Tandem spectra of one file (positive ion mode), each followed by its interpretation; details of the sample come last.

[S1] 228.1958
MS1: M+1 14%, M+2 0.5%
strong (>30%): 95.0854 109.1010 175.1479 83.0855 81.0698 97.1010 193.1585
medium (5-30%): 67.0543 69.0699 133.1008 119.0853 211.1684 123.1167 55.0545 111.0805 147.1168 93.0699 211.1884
The ion is C13H26NO2+. Likely class: Fatty Acyls. Retention time: 2.9 min.
Peak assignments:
  55.0545 C4H7+
  67.0543 C5H7+
  69.0699 C5H9+
  81.0698 C6H9+
  83.0855 C6H11+
  93.0699 C7H9+
  95.0854 C7H11+
  97.1010 C7H13+
  109.1010 C8H13+
  111.0805 C7H11O+
  119.0853 C9H11+
  123.1167 C9H15+
  133.1008 C10H13+
  147.1168 C11H15+
  175.1479 C13H19+
  193.1585 C13H21O+
  211.1684 C13H23O2+

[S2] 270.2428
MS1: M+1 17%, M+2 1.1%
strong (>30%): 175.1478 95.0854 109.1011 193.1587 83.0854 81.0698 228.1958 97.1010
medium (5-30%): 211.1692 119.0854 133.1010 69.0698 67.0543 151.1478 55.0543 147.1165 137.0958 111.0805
The ion is C16H32NO2+. Retention time: 2.9 min.
Peak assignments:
  55.0543 C4H7+
  67.0543 C5H7+
  69.0698 C5H9+
  81.0698 C6H9+
  83.0854 C6H11+
  95.0854 C7H11+
  97.1010 C7H13+
  109.1011 C8H13+
  111.0805 C7H11O+
  119.0854 C9H11+
  133.1010 C10H13+
  137.0958 C9H13O+
  147.1165 C11H15+
  151.1478 C11H19+
  175.1478 C13H19+
  193.1587 C13H21O+
  211.1692 C13H23O2+
  228.1958 C13H26NO2+

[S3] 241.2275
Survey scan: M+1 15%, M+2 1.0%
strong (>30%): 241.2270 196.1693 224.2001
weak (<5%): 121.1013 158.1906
The ion is C14H29N2O+. Retention time: 2.5 min.
Peak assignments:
  121.1013 C9H13+
  158.1906 C10H24N+
  196.1693 C12H22NO+
  224.2001 C14H26NO+
  241.2270 precursor

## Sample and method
Sample origin: Homo sapiens
Acquired on: Thermo Q Exactive Orbitrap
Time: 24 hours
Treatment: 13C3 serine tracer
Strain: A549
Method: reversed phase C30, positive mode
Material: lung cancer cells
Genotype: wild type
Data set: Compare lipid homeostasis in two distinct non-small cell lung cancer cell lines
